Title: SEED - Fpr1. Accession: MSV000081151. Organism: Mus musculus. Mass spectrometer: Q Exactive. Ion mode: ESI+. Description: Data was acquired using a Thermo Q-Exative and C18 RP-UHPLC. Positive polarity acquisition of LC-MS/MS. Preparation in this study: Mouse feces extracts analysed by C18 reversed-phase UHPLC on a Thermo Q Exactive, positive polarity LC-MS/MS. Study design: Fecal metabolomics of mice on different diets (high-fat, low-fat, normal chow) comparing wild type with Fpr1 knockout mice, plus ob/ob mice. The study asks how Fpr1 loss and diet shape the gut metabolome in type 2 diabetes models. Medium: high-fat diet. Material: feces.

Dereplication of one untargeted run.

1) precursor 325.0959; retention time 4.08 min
92.0495   13 C6H6N+ / 108.0443   32 C6H6NO+ / 142.0610   41 C5H8N3O2+ (loss of C8H9NO2S) /
156.0113   100 C6H6NO2S+ (loss of C7H11N3O2) / 170.0924   27 C7H12N3O2+ (loss of C6H5NO2S) / 231.0871   6 /
297.0645   23 / 325.0961   81 C13H17N4O4S+ (precursor)
Identity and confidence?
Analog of sulfacytine (CCn1ccc(NS(=O)(=O)c2ccc(N)cc2)nc1=O); mass difference +30.0106, +CH2O. Likely C13H16N4O4S, observed as [M+H]+. The link is tentative.

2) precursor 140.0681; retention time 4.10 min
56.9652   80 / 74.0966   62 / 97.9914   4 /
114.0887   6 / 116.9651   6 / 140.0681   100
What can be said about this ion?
No annotation.

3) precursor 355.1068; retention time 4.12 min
168.0769   4 C7H10N3O2+ (loss of C7H9NO3S) / 200.0807   8 / 243.0870   20 C12H11N4O2+ (loss of C2H8O3S) /
244.0952   20 C12H12N4O2+• / 257.1030   18 C13H13N4O2+ (loss of CH6O3S) / 259.1185   100 C13H15N4O2+ (loss of CH4O3S) /
260.1223   9 / 305.0695   98 C13H13N4O3S+ (loss of CH6O2) / 306.0727   10 /
323.0811   10 C13H15N4O4S+ (loss of CH4O)
Best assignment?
C14H19N4O5S+; most likely C14H18N4O5S as [M+H]+. No structure assigned. Confidence 0.97.

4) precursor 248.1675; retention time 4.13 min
61.0110   18 C2H5S+ (loss of C10H21NO2) / 69.0702   26 C5H9+ (loss of C7H17NO2S) / 81.0700   12 C6H9+ (loss of C6H17NO2S) /
95.0856   13 C7H11+ (loss of C5H15NO2S) / 97.0647   12 C6H9O+ (loss of C6H17NOS) / 124.0869   30 /
135.1168   66 C10H15+ (loss of C2H11NO2S) / 153.1273   76 C10H17O+ (loss of C2H9NOS) / 171.1380   19 C10H19O2+ (loss of C2H7NS) /
231.1414   100 C12H23O2S+ (loss of NH3)
Identity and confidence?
The ion is C12H26NO2S+. Confidence 0.93.

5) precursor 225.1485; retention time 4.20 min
67.0546   5 C5H7+ (loss of C8H14O3) / 81.0700   33 C6H9+ (loss of C7H12O3) / 84.9598   8 /
123.1168   100 C9H15+ (loss of C4H6O3) / 124.1201   5 / 143.9966   6 /
151.1117   17 C10H15O+ (loss of C3H6O2) / 162.0074   12
Which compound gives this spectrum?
The ion is C13H21O3+. Confidence 0.99.

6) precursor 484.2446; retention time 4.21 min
126.0214   5 / 152.0707   8 C8H10NO2+ / 166.0863   8 C9H12NO2+ /
180.1018   15 C10H14NO2+ / 271.1434   6 C16H19N2O2+ / 303.1696   7 C17H23N2O3+ (loss of C9H11NO3) /
331.1649   25 C18H23N2O4+ (loss of C8H11NO2) / 359.1603   100 C19H23N2O5+ (loss of C7H11NO) / 360.1644   9
Best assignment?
C26H34N3O6+; most likely C26H33N3O6 as [M+H]+. No structure assigned. Class: Tetrapyrroles and derivatives. Confidence 0.94.

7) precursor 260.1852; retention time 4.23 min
57.0341   7 C3H5O+ / 81.0701   13 C6H9+ (loss of C7H17NO4) / 123.1168   100 C9H15+ (loss of C4H11NO4) /
124.1201   4 / 151.1120   19 C10H15O+ (loss of C3H11NO3) / 169.1222   8 C10H17O2+ (loss of C3H9NO2) /
187.1328   16 C10H19O3+ (loss of C3H7NO) / 200.2009   17 / 225.1485   42 C13H21O3+ (loss of H2O + NH3)
What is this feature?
The ion is C13H26NO4+. Confidence 1.00.

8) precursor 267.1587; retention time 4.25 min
107.0492   9 C7H7O+ (loss of C8H16O3) / 135.0441   17 C8H7O2+ (loss of C7H16O2) / 161.0960   15 C11H13O+ (loss of C4H10O3) /
177.0910   31 C11H13O2+ (loss of C4H10O2) / 189.0910   100 C12H13O2+ (loss of C3H10O2) / 195.1016   14 C11H15O3+ (loss of C4H8O) /
203.1064   6 C13H15O2+ (loss of C2H8O2) / 231.1379   39 C15H19O2+ (loss of 2 H2O) / 249.1488   9 C15H21O3+ (loss of H2O) /
267.1578   10 C15H23O4+ (precursor)
Identity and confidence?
The ion is C15H23O4+. Confidence 1.00.

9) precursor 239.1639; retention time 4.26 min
67.0545   16 C5H7+ (loss of C9H16O3) / 81.0700   20 C6H9+ (loss of C8H14O3) / 87.0441   21 C4H7O2+ (loss of C10H16O) /
99.0805   15 C6H11O+ (loss of C8H12O2) / 105.0335   20 C7H5O+ (loss of C7H18O2) / 109.1012   100 C8H13+ (loss of C6H10O3) /
163.0753   16 / 172.0974   33 / 221.1536   15 C14H21O2+ (loss of H2O) /
239.1644   16 C14H23O3+ (precursor)
Best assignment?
C14H23O3+; most likely C14H22O3 as [M+H]+. No structure assigned. Confidence 0.91.

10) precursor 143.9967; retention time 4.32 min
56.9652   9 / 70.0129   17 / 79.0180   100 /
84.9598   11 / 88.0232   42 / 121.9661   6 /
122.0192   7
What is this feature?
Unassigned.

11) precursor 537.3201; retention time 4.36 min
60.0812   21 C3H10N+ / 85.0285   100 C4H5O2+ / 95.0855   14 C7H11+ /
109.1012   14 C8H13+ / 126.0221   80 C2H8NO3S+ / 144.1019   16 C7H14NO2+ /
287.2209   20 C16H31O4+ / 358.2062   12 / 412.3066   45 C23H42NO5+ (loss of C2H7NO3S) /
537.3201   97 C25H49N2O8S+ (precursor)
What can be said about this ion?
C25H49N2O8S+; most likely C25H48N2O8S as [M+H]+. No structure assigned. Class: Fatty Acyls. Confidence 0.97.
Candidates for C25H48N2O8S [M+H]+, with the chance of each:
C[N+](C)(C)CC(CC(=O)[O-])OC(=O)CCCCCCCCCCCCCCC(=O)NCCS(=O)(=O)O (in silico) (21%)
other (79%)

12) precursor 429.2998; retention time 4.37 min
81.0702   9 C6H9+ / 95.0857   15 C7H11+ / 107.0858   8 C8H11+ /
145.1015   12 C11H13+ / 157.1019   9 C12H13+ / 159.1163   18 C12H15+ /
225.1654   9 / 393.2774   19 C27H37O2+ (loss of 2 H2O) / 411.2896   43 C27H39O3+ (loss of H2O) /
429.3020   100 C27H41O4+ (precursor)
Best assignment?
The ion is C27H41O4+. Class: Steroids and steroid derivatives. Confidence 1.00.

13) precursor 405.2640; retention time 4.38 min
81.0701   7 C6H9+ / 121.1013   7 C9H13+ / 215.1424   13 C15H19O+ (loss of C9H18O4) /
227.1431   6 C16H19O+ (loss of C8H18O4) / 305.2258   7 C23H29+ (loss of CH8O5) / 323.2380   14 C23H31O+ (loss of CH6O4) /
333.2202   33 C24H29O+ (loss of H8O4) / 351.2322   69 C24H31O2+ (loss of 3 H2O) / 369.2427   57 C24H33O3+ (loss of 2 H2O) /
387.2531   100 C24H35O4+ (loss of H2O)
Best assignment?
C24H37O5+; most likely C24H36O5 as [M+H]+. No structure assigned. Confidence 0.83.
Candidates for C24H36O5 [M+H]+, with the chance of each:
12alpha-hydroxy-3,7-diketocholanic acid, CC(CCC(=O)O)C1CCC2C3C(=O)CC4CC(=O)CCC4(C)C3CC(O)C12C (15%)
3alpha,12alpha-Dihydroxy-6-oxo-5beta-chol-7-en-24-oic Acid, CC(CCC(=O)O)C1CCC2C3=CC(=O)C4CC(O)CCC4(C)C3CC(O)C21C (9%)
6,7-diketolithocholic acid, CC(CCC(=O)O)C1CCC2C3C(=O)C(=O)C4CC(O)CCC4(C)C3CCC12C (4%)
3alpha-Hydroxy-1,7-dioxo-5beta-cholan-24-oic Acid, CC(CCC(=O)O)C1CCC2C3C(=O)CC4CC(O)CC(=O)C4(C)C3CCC12C (4%)
2beta,3beta-Dihydroxy-6-oxo-5alpha-chol-7-en-24-oic acid, CC(CCC(=O)O)C1CCC2C3=CC(=O)C4CC(O)C(O)CC4(C)C3CCC21C (3%)
other (65%)

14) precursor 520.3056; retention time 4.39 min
126.0223   15 C2H8NO3S+ / 147.1171   4 C11H15+ / 148.0038   74 /
159.1175   5 C12H15+ / 395.2559   5 / 456.3097   33 C26H43NNaO4+ (loss of CH4OS) /
473.8115   4 / 484.2520   7 / 502.2571   6 /
520.3078   100 C27H47NNaO5S+ (precursor)
What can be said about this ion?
C27H47NNaO5S+; most likely C27H47NO5S as [M+Na]+. No structure assigned. Class: Steroids and steroid derivatives. Confidence 0.94.
Candidates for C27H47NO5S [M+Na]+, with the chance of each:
CC(CCC(=O)NCCS(=O)(=O)O)C1CCC2C1(C)CCC1C3(C)CCCCC3CC(O)C12C (10%)
COC1CCC2(C)C(CCC3C2CCC2(C)C(C(C)CCC(=O)NCCS(=O)(=O)O)CCC32)C1 (in silico) (7%)
CC1CCC2(C)C(C1)CC(O)C1C2CCC2(C)C(C(C)CCC(=O)NCCS(=O)(=O)O)CCC12 (5%)
CC(CCCC(=O)NCCS(=O)(=O)O)C1CCC2C3CCC4CC(O)CCC4(C)C3CCC12C (in silico) (4%)
CC(CCC(=O)NCCS(=O)(=O)O)C1CCC2C3CC(C)C4CC(O)CCC4(C)C3CCC12C (4%)
other (70%)

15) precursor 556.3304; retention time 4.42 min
126.0221   100 C2H8NO3S+ / 159.1167   29 C12H15+ / 253.1952   44 C19H25+ /
269.1889   45 / 349.2899   35 C26H37+ / 367.3011   42 C26H39O+ (loss of C3H11NO6S) /
377.2846   45 C27H37O+ (loss of C2H13NO6S) / 395.2957   45 C27H39O2+ (loss of C2H11NO5S) / 502.2960   55 C26H46O7S+• /
520.3092   50 C29H46NO5S+ (loss of 2 H2O)
What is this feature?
C29H50NO7S+; most likely C29H49NO7S as [M+H]+. No structure assigned. Class: Steroids and steroid derivatives. Confidence 0.83.

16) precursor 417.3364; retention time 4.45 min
81.0700   17 C6H9+ / 95.0856   17 C7H11+ / 107.0856   19 C8H11+ /
109.1012   23 C8H13+ / 145.1014   25 C11H13+ / 159.1170   26 C12H15+ /
227.1798   16 C17H23+ (loss of C10H22O3) / 255.2108   16 C19H27+ (loss of C8H18O3) / 381.3154   33 C27H41O+ (loss of 2 H2O) /
399.3260   100 C27H43O2+ (loss of H2O)
Annotation?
The ion is C27H45O3+. Class: Steroids and steroid derivatives. Confidence 1.00.

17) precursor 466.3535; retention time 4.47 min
95.0855   13 C7H11+ / 119.0855   11 C9H11+ / 126.0221   21 /
147.1166   11 C11H15+ / 159.1167   11 C12H15+ / 201.1640   14 C15H21+ /
215.1798   11 C16H23+ / 413.3053   100 C27H41O3+ (loss of 2 H2O + NH3) / 414.3093   17 /
431.3148   27 C27H43O4+ (loss of H2O + NH3)
Annotation?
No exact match. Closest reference: ChenoDeoxyCholic acid, CC(CCC(=O)O)C1CCC2C3C(O)CC4CC(O)CCC4(C)C3CCC12C ([M+NH4]+ 410.3265), shifted by +56.0262 (+C3H4O). Formula C27H44O5, [M+NH4]+. The scaffold is a hypothesis.

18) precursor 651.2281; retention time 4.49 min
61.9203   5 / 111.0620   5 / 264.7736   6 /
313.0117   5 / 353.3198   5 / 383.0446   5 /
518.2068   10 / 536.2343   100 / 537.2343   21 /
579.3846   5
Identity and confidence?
Not annotated.

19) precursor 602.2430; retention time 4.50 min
148.0040   100 C2H7NNaO3S+ / 486.2653   44 C25H42O7S+• / 487.2670   4 /
504.2766   24 C26H43NNaO5S+ (loss of H2O4S)
What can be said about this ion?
C26H45NNaO9S2+; most likely C26H45NO9S2 as [M+Na]+. No structure assigned. Class: Steroids and steroid derivatives. Confidence 1.00.
Candidates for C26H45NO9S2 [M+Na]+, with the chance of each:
Taurochenodeoxycholic acid 7-sulfate, CC(CCC(=O)NCCS(=O)(=O)O)C1CCC2C3C(OS(=O)(=O)O)CC4CC(O)CCC4(C)C3CCC12C (5%)
Taurochenodeoxycholic acid 3-sulfate, CC(CCC(=O)NCCS(=O)(=O)O)C1CCC2C3C(O)CC4CC(OS(=O)(=O)O)CCC4(C)C3CCC12C (5%)
other (90%)

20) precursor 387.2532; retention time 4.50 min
81.0702   4 C6H9+ / 95.0854   6 C7H11+ / 107.0855   4 C8H11+ /
145.1014   5 C11H13+ / 209.1325   5 C16H17+ (loss of C8H18O4) / 223.1475   5 C17H19+ (loss of C7H16O4) /
333.2208   16 C24H29O+ (loss of 3 H2O) / 351.2316   29 C24H31O2+ (loss of 2 H2O) / 369.2425   27 C24H33O3+ (loss of H2O) /
387.2528   100 C24H35O4+ (precursor)
Identity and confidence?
The ion is C24H35O4+. Class: Steroids and steroid derivatives. Confidence 1.00.

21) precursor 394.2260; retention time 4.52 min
67.0546   78 C5H7+ / 81.0700   100 C6H9+ / 93.0698   39 C7H9+ /
95.0855   79 C7H11+ / 107.0856   33 C8H11+ / 109.1012   64 C8H13+ /
121.1012   42 C9H13+ / 277.2157   70 / 279.2314   46 /
359.1891   55 C18H31O5S+ (loss of H2O + NH3)
Best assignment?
C18H36NO6S+; most likely C18H32O6S as [M+NH4]+. No structure assigned. Class: Fatty Acyls. Confidence 0.90.

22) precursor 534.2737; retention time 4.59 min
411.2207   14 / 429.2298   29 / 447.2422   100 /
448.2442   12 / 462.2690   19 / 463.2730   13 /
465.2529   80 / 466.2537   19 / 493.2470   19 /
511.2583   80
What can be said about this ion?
No annotation.

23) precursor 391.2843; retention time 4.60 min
109.1013   15 C8H13+ / 147.1169   16 C11H15+ / 149.0234   19 C8H5O3+ /
159.1169   40 C12H15+ / 161.1326   18 C12H17+ / 173.1326   15 C13H17+ /
337.2522   31 C24H33O+ (loss of 3 H2O) / 355.2634   100 C24H35O2+ (loss of 2 H2O) / 356.2667   14 /
373.2740   23 C24H37O3+ (loss of H2O)
What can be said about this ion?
C24H39O4+; most likely C24H38O4 as [M+H]+. No structure assigned. Class: Steroids and steroid derivatives. Confidence 0.80.
Candidates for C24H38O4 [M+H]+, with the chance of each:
CC(CCC(=O)O)C1CCC2C3CC(=O)C4CC(O)CCC4(C)C3CCC12C (9%)
3beta,7beta-Dihydroxychol-5-en-24-oic Acid, CC(CCC(=O)O)C1CCC2C3C(O)C=C4CC(O)CCC4(C)C3CCC12C (5%)
other (86%)

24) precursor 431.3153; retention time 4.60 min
119.0854   15 C9H11+ / 145.1014   22 C11H13+ / 147.1169   17 C11H15+ /
159.1169   22 C12H15+ / 173.1324   16 C13H17+ / 255.2097   24 /
355.2623   24 C24H35O2+ (loss of C3H8O2) / 395.2933   20 C27H39O2+ (loss of 2 H2O) / 413.3054   100 C27H41O3+ (loss of H2O) /
414.3077   19
Best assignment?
The ion is C27H43O4+. Class: Steroids and steroid derivatives. Confidence 1.00.

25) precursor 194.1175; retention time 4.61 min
58.0656   19 C3H8N+ (loss of C8H8O2) / 67.0548   3 C5H7+ (loss of C6H9NO2) / 81.0700   3 C6H9+ (loss of C5H7NO2) /
93.0699   2 C7H9+ (loss of C4H7NO2) / 107.0491   3 C7H7O+ (loss of C4H9NO) / 133.1008   3 C10H13+ (loss of CH3NO2) /
135.0441   56 C8H7O2+ (loss of C3H9N) / 135.1168   3 C10H15+ (loss of CHNO2) / 136.0471   3 /
194.1176   100 C11H16NO2+ (precursor)
Annotation?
The ion is C11H16NO2+. Confidence 1.00.
Candidates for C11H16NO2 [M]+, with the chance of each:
(4-carboxyphenyl)methyl-trimethylazanium, C[N+](C)(C)Cc1ccc(C(=O)O)cc1 (30%)
other (70%)

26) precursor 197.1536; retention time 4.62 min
57.0340   100 C3H5O+ (loss of C9H16O) / 81.0700   34 C6H9+ (loss of C6H12O2) / 93.0698   26 C7H9+ (loss of C5H12O2) /
107.0855   83 C8H11+ (loss of C4H10O2) / 113.9639   18 / 121.1012   55 C9H13+ (loss of C3H8O2) /
123.1170   42 C9H15+ (loss of C3H6O2) / 125.0962   95 C8H13O+ (loss of C4H8O) / 161.1328   16 C12H17+ (loss of 2 H2O) /
179.1431   21 C12H19O+ (loss of H2O)
Annotation?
The ion is C12H21O2+. Confidence 0.99.

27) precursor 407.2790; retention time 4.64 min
147.1168   12 C11H15+ / 197.1325   14 C15H17+ / 213.1638   21 C16H21+ (loss of C8H18O5) /
243.1378   49 / 307.2413   45 C23H31+ (loss of CH8O5) / 335.2365   31 C24H31O+ (loss of H8O4) /
353.2477   100 C24H33O2+ (loss of 3 H2O) / 354.2515   16 / 371.2583   29 C24H35O3+ (loss of 2 H2O) /
389.2680   13 C24H37O4+ (loss of H2O)
Identity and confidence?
[M+H]+, C24H38O5, CC(CCC(=O)O)C1CCC2C3C(O)CC4CC(O)CCC4(C)C3CC(=O)C12C, 3-alpha-7-beta-12-keto [level 2]. (Lipids and lipid-like molecules > Steroids and steroid derivatives)

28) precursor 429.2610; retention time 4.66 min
95.0852   1 C7H11+ / 105.0701   2 C8H9+ / 107.0854   1 C8H11+ /
133.0648   20 C9H9O+ / 185.1310   1 / 213.1638   4 C16H21+ /
353.2468   2 C24H33O2+ (loss of H5NaO3) / 371.2546   2 C22H36NaO3+ (loss of C2H2O2) / 411.2899   8 /
429.2608   100 C24H38NaO5+ (precursor)
Which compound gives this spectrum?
C24H38NaO5+; most likely C24H38O5 as [M+Na]+. No structure assigned. Confidence 0.91.
Candidates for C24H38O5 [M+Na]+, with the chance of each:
3-Dehydrocholic acid, CC(CCC(=O)O)C1CCC2C3C(O)CC4CC(=O)CCC4(C)C3CC(O)C12C (25%)
3alpha,6beta,7beta-Trihydroxy-5beta-chol-22-en-24-oic Acid, CC(C=CC(=O)O)C1CCC2C3C(O)C(O)C4CC(O)CCC4(C)C3CCC12C (6%)
CC1CCC(=O)OC2CC3C4C(O)CC5CC(O)CCC5(C)C4CC(O)C3(C)C12 (3%)
other (66%)

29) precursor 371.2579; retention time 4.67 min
119.0856   19 C9H11+ / 123.0804   25 C8H11O+ / 133.1012   23 C10H13+ /
225.1639   21 C17H21+ (loss of C7H14O3) / 229.1589   36 C16H21O+ (loss of C8H14O2) / 243.1740   20 C17H23O+ (loss of C7H12O2) /
261.1847   35 C17H25O2+ (loss of C7H10O) / 335.2366   35 C24H31O+ (loss of 2 H2O) / 353.2480   69 C24H33O2+ (loss of H2O) /
371.2585   100 C24H35O3+ (precursor)
Annotation?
The ion is C24H35O3+. Class: Steroids and steroid derivatives. Confidence 1.00.

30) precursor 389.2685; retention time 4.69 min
95.0854   14 C7H11+ / 133.1013   13 C10H13+ / 159.1171   14 C12H15+ /
197.1320   16 C15H17+ (loss of C9H20O4) / 227.1434   15 C16H19O+ (loss of C8H18O3) / 317.2269   15 C24H29+ (loss of H8O4) /
335.2367   32 C24H31O+ (loss of 3 H2O) / 353.2480   100 C24H33O2+ (loss of 2 H2O) / 371.2584   80 C24H35O3+ (loss of H2O) /
389.2696   22 C24H37O4+ (precursor)
Which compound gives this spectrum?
Level 2: 3alpha,6beta,7beta,12alpha-Tetrahydroxy-5beta-cholan-24-oic Acid | C24H40O6 | [M+H-2H2O]+ | CC(CCC(=O)O)C1CCC2C3C(O)C(O)C4CC(O)CCC4(C)C3CC(O)C12C. Class: Lipids and lipid-like molecules > Steroids and steroid derivatives.
